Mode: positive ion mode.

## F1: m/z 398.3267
[81.0705, 36] [85.0290, 1000](C4H5O2+) [86.0323, 47] [95.0859, 31] [97.1016, 33] [109.1015, 36] [144.1018, 34] [296.2946, 99](C19H38NO+) [339.2529, 43](C20H35O4+ (loss of C3H9N)) [398.3264, 567](C23H44NO4+ (precursor))
Result: Level 3: CAR 16:1 | C23H43NO4 | [M+H]+. RT = 315 s

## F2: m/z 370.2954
[85.0289, 1000](C4H5O2+) [86.0323, 55] [109.1015, 32] [144.1018, 34] [191.1792, 34] [209.1899, 30] [268.2633, 51](C17H34NO+) [311.2215, 60](C18H31O4+ (loss of C3H9N)) [370.2950, 496](C21H40NO4+ (precursor))
Result: CAR 14:1, C21H39NO4, [M+H]+; acylcarnitine by its class-specific fragments. RT = 298 s

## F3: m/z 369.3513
[81.0704, 225](C6H9+) [83.0862, 147](C6H11+) [85.0775, 242] [90.9782, 81] [93.0713, 97] [95.0859, 346](C7H11+) [97.1017, 124](C7H13+) [105.0715, 101] [107.0858, 117](C8H11+) [109.1015, 397](C8H13+) [111.1181, 73] [119.0869, 108] [121.1014, 159](C9H13+) [123.1184, 172] [133.1029, 134] [135.1167, 313](C10H15+) [147.1168, 595](C11H15+) [149.1324, 178](C11H17+) [161.1326, 464](C12H17+) [163.1500, 86] [175.1479, 194](C13H19+) [189.1668, 136] [203.1823, 91] [215.1828, 129] [217.1985, 83] [243.2116, 125](C18H27+) [259.2460, 79] [369.3506, 1000](C27H45+ (precursor))
Result: Composition C27H45+; not identified further. Estimated probability 1.00. RT = 453 s

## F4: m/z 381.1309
[79.0548, 39](C6H7+) [81.0705, 99](C6H9+) [83.0869, 34] [85.0653, 40](C5H9O+) [89.0601, 60](C4H9O2+) [93.0704, 68](C7H9+) [95.0506, 52] [95.0859, 114](C7H11+) [97.1026, 35] [99.0444, 63](C5H7O2+) [99.0819, 48] [105.0702, 39](C8H9+) [107.0858, 79](C8H11+) [109.0652, 62](C7H9O+) [109.1015, 114](C8H13+) [111.0807, 52](C7H11O+) [119.0872, 64] [121.1014, 66](C9H13+) [123.0807, 50](C8H11O+) [125.0962, 71](C8H13O+) [133.1013, 46](C10H13+) [135.1171, 40](C10H15+) [137.0963, 45](C9H13O+) [147.1186, 45] [149.0960, 45](C10H13O+) [151.1135, 35] [163.1121, 41](C11H15O+) [381.1306, 1000](C20H22NaO6+ (precursor))
Result: Likely formula C20H22O6 ([M+Na]+, ion C20H22NaO6+). Estimated probability 0.73. RT = 304 s.
Structure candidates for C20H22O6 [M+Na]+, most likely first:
  0.27 pinoresinol, COc1cc(C2OCC3C(c4ccc(O)c(OC)c4)OCC23)ccc1O
  0.73 other

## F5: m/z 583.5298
[81.0705, 217](C6H9+) [83.0861, 214](C6H11+) [85.1017, 199](C6H13+) [89.0603, 121] [95.0860, 263](C7H11+) [97.0651, 93](C6H9O+) [97.1017, 245](C7H13+) [107.0859, 120](C8H11+) [109.1015, 165](C8H13+) [111.1171, 112](C8H15+) [121.1014, 219](C9H13+) [123.1169, 94](C9H15+) [125.0963, 112](C8H13O+) [135.1169, 249](C10H15+) [139.1118, 150](C9H15O+) [149.1324, 213](C11H17+) [153.1274, 135](C10H17O+) [163.1480, 181](C12H19+) [167.1430, 110](C11H19O+) [177.1637, 128](C13H21+) [181.1588, 101](C12H21O+) [247.2419, 523](C18H31+) [248.2452, 102] [265.2524, 1000](C18H33O+) [266.2557, 201] [283.2629, 576](C18H35O2+) [284.2660, 131] [529.4979, 125](C36H65O2+ (loss of 3 H2O))
Result: Likely formula C36H70O5 ([M+H]+, ion C36H71O5+). Estimated probability 0.93. RT = 431 s.
Structure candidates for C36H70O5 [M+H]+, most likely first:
  0.13 12-(12-hydroxyoctadecanoyloxy)octadecanoic acid, CCCCCCC(O)CCCCCCCCCCC(=O)OC(CCCCCC)CCCCCCCCCCC(=O)O
  0.06 12-(7-hydroxyoctadecanoyloxy)octadecanoic acid, CCCCCCCCCCCC(O)CCCCCC(=O)OC(CCCCCC)CCCCCCCCCCC(=O)O
  0.81 other

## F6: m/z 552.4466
[89.0602, 865] [90.0636, 39] [133.0860, 676] [134.0893, 51] [151.0964, 62](C6H15O4+) [177.1121, 112] [195.1227, 79](C8H19O5+) [239.1488, 1000](C10H23O6+) [240.1521, 118]
Result: Likely formula C29H58O8 ([M+NH4]+, ion C29H62NO8+). Estimated probability 0.96. RT = 344 s

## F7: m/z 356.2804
[81.0705, 58](C6H9+) [83.0860, 50](C6H11+) [84.0813, 77](C5H10N+) [85.0290, 1000](C4H5O2+) [86.0323, 48] [87.0445, 54](C4H7O2+) [93.0703, 36] [95.0860, 137](C7H11+) [97.1016, 66](C7H13+) [107.0859, 51](C8H11+) [109.1015, 52](C8H13+) [121.1015, 33] [125.0963, 56](C8H13O+) [195.1743, 173](C13H23O+) [213.1847, 153](C13H25O2+) [297.2057, 240](C17H29O4+ (loss of C3H9N)) [298.2088, 58] [356.2794, 416](C20H38NO4+ (precursor))
Result: [M+H]+ of CAR 13:1, C20H37NO4 (rule-based lipid annotation). RT = 288 s

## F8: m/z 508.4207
[89.0602, 585] [107.0706, 51](C4H11O3+) [133.0860, 343] [151.0964, 68](C6H15O4+) [177.1121, 63] [195.1227, 1000](C8H19O5+) [196.1260, 101]
Result: Likely formula C27H54O7 ([M+NH4]+, ion C27H58NO7+). Estimated probability 0.97. RT = 345 s

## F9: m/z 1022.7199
[87.0446, 61](C4H7O2+) [89.0602, 248](C4H9O2+) [133.0860, 151](C6H13O3+) [177.1121, 41](C8H17O4+) [283.2630, 1000](C18H35O2+) [284.2663, 193]
Result: Likely formula C50H100O19 ([M+NH4]+, ion C50H104NO19+). Estimated probability 0.90. RT = 347 s.
Structure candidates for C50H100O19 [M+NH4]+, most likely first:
  0.18 CCCCCCCCCCCCCCCC(=O)OCCOCCOCCOCCOCCOCCOCCOCCOCCOCCOCCOCCOCCOCCOCCOCCOCCO (in silico)
  0.82 other

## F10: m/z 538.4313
[89.0602, 833] [90.0635, 44] [133.0860, 663] [134.0893, 47] [151.0964, 57](C6H15O4+) [177.1121, 109] [195.1226, 50](C8H19O5+) [239.1488, 1000](C10H23O6+) [240.1520, 125] [309.2786, 31]
Result: Likely formula C28H56O8 ([M+NH4]+, ion C28H60NO8+). Estimated probability 0.98. RT = 327 s

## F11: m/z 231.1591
[79.0548, 70](C6H7+) [81.0705, 68](C6H9+) [83.0861, 181](C6H11+) [93.0704, 94](C7H9+) [97.1016, 698](C7H13+) [98.1048, 53] [107.0859, 309](C8H11+) [108.0892, 30] [109.1016, 33](C8H13+) [111.0807, 51](C7H11O+) [121.1013, 42](C9H13+) [125.0962, 1000](C8H13O+) [126.0995, 108] [135.0805, 273](C9H11O+ (loss of C3H12O3)) [139.1117, 49] [143.1068, 35](C8H15O2+ (loss of C4H8O2)) [153.0910, 253](C9H13O2+ (loss of C3H10O2)) [157.1222, 63] [171.1017, 60](C9H15O3+ (loss of C3H8O)) [171.1382, 56] [203.1276, 436] [204.1313, 57] [217.1433, 336] [218.1469, 48]
Result: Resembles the [M+H]+ spectrum of Azelaic acid (O=C(O)CCCCCCCC(=O)O, m/z 189.1121); the precursor differs by +C3H6. 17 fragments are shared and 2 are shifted. Formula C12H22O4, [M+H]+. Treat the relationship as a lead only. RT = 298 s

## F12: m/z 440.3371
[81.0705, 100](C6H9+) [83.0861, 31](C6H11+) [85.0290, 333](C4H5O2+) [93.0703, 48](C7H9+) [95.0860, 114](C7H11+) [99.0809, 270](C6H11O+) [105.0704, 32](C8H9+) [107.0860, 56](C8H11+) [109.1016, 58](C8H13+) [119.0858, 54](C9H11+) [121.1015, 57](C9H13+) [125.0963, 36](C8H13O+) [133.1013, 35](C10H13+) [135.1169, 52](C10H15+) [144.1019, 71](C7H14NO2+) [145.1035, 31] [147.1169, 155](C11H15+) [163.1118, 34](C11H15O+) [163.1482, 31](C12H19+) [165.1275, 41](C11H17O+) [181.1589, 31](C12H21O+) [243.2112, 46] [261.2207, 44](C18H29O+) [268.2629, 45](C17H34NO+) [279.2317, 134](C18H31O2+) [280.2401, 31] [381.2634, 32](C22H37O5+ (loss of C3H9N)) [440.3368, 1000](C25H46NO5+ (precursor))
Result: Level 3: CAR 18:2;O | C25H45NO5 | [M+H]+. RT = 293 s

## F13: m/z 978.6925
[87.0446, 53](C4H7O2+) [89.0602, 234](C4H9O2+) [133.0860, 148](C6H13O3+) [177.1121, 38] [283.2629, 1000](C18H35O2+) [284.2662, 198]
Result: Likely formula C48H96O18 ([M+NH4]+, ion C48H100NO18+). Estimated probability 0.92. RT = 347 s.
Structure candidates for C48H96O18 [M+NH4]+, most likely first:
  0.22 CCCCCCCCCCCCCCCC(=O)OCCOCCOCCOCCOCCOCCOCCOCCOCCOCCOCCOCCOCCOCCOCCOCCO (in silico)
  0.78 other

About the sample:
Listed for the study as a whole: Homo sapiens, environmental samples
Instrument: Orbitrap (Q-Exactive)
Preparation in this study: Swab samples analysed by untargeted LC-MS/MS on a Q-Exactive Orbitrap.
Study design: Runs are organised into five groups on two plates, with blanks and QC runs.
Material: swab
